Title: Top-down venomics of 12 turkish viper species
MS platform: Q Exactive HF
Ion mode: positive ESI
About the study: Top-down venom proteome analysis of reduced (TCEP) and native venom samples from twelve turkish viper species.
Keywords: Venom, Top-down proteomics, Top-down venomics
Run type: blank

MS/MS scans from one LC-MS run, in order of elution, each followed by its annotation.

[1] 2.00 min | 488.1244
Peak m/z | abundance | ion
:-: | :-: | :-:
69.0342 | 27 | C4H5O+
74.0971 | 100 | 
87.0446 | 43 | C4H7O2+
105.0551 | 29 | C4H9O3+
129.0184 | 59 | C5H5O4+
147.0289 | 30 | C5H7O5+
157.0133 | 26 | C6H5O5+
175.0239 | 13 | C6H7O6+
215.0551 | 47 | C9H11O6+
233.0656 | 13 | C9H13O7+
243.0501 | 64 | C10H11O7+
261.0606 | 60 | C10H13O8+
279.0712 | 19 | C10H15O9+
303.3300 | 20 | 
Assignment: Composition C16H26NO16+; not identified further. Estimated probability 0.99.

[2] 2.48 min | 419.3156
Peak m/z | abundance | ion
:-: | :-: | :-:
57.0706 | 47 | C4H9+
69.0342 | 8 | C4H5O+
71.0862 | 100 | C5H11+
74.0970 | 7 | 
85.1017 | 47 | C6H13+
129.0184 | 11 | C5H5O4+
149.0234 | 43 | C8H5O3+
208.9733 | 11 | 
216.9924 | 7 | 
219.1386 | 44 | C14H19O2+
219.1402 | 73 | 
274.9838 | 8 | 
298.9687 | 8 | 
303.3306 | 28 | 
Assignment: Ion C26H43O4+, likely [M+H]+ of C26H42O4; structure open. Estimated probability 0.98.
Possible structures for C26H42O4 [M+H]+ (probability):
- Maxacalcitol, C=C1C(=CC=C2CCCC3(C)C2CCC3C(C)OCCC(C)(C)O)CC(O)CC1O: 34%
- Diisononyl phthalate, CC(C)CCCCCCOC(=O)c1ccccc1C(=O)OCCCCCCC(C)C: 9%
- Bis(3,5,5-trimethylhexyl) phthalate, CC(CCOC(=O)c1ccccc1C(=O)OCCC(C)CC(C)(C)C)CC(C)(C)C: 4%
- Dinonyl phthalate, CCCCCCCCCOC(=O)c1ccccc1C(=O)OCCCCCCCCC: 4%
- other: 49%

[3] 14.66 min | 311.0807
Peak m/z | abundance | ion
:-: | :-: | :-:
92.0500 | 4 | C6H6N+
108.0448 | 28 | C6H6NO+
155.0690 | 7 | 
156.0114 | 96 | C6H6NO2S+
156.0769 | 100 | C6H10N3O2+
157.0148 | 5 | 
218.0231 | 17 | C6H8N3O4S+
219.1591 | 4 | 
245.1034 | 26 | C12H13N4O2+
311.0808 | 88 | C12H15N4O4S+ (precursor)
Assignment: [M+H]+ of Sulfadimethoxine (C12H14N4O4S); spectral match. COc1cc(NS(=O)(=O)c2ccc(N)cc2)nc(OC)n1 Could also be Sulfadoxine (COc1ncnc(NS(=O)(=O)c2ccc(N)cc2)c1OC).

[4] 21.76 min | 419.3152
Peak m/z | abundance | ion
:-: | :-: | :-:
57.0706 | 48 | C4H9+
71.0862 | 100 | C5H11+
74.0971 | 21 | 
80.9485 | 12 | 
85.1018 | 57 | C6H13+
149.0235 | 72 | C8H5O3+
219.1786 | 12 | 
219.1799 | 37 | 
219.1815 | 84 | 
219.1839 | 17 | 
219.2121 | 8 | C16H27+
281.2642 | 7 | 
303.3286 | 12 | 
303.3311 | 18 | 
Assignment: Ion C26H43O4+, likely [M+H]+ of C26H42O4; structure open. Estimated probability 0.98.
Possible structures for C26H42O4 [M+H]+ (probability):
- Maxacalcitol, C=C1C(=CC=C2CCCC3(C)C2CCC3C(C)OCCC(C)(C)O)CC(O)CC1O: 34%
- Diisononyl phthalate, CC(C)CCCCCCOC(=O)c1ccccc1C(=O)OCCCCCCC(C)C: 12%
- Octyl decyl phthalate, CCCCCCCCCCOC(=O)c1ccccc1C(=O)OCCCCCCCC: 10%
- Dinonyl phthalate, CCCCCCCCCOC(=O)c1ccccc1C(=O)OCCCCCCCCC: 4%
- Bis(3,5,5-trimethylhexyl) phthalate, CC(CCOC(=O)c1ccccc1C(=O)OCCC(C)CC(C)(C)C)CC(C)(C)C: 4%
- other: 36%

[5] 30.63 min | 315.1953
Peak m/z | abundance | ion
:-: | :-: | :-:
187.1117 | 100 | C13H15O+
188.1151 | 15 | 
199.1118 | 7 | C14H15O+
227.1430 | 7 | C16H19O+
269.1899 | 8 | C19H25O+
315.1953 | 33 | C20H27O3+ (precursor)
Assignment: [M+H]+, C20H26O3, CC(C)c1ccc2c(c1)C(=O)CC1C(C)(C(=O)O)CCCC21C, 1,4a-dimethyl-9-oxo-7-propan-2-yl-3,4,10,10a-tetrahydro-2H-phenanthrene-1-carboxylic acid [level 2]
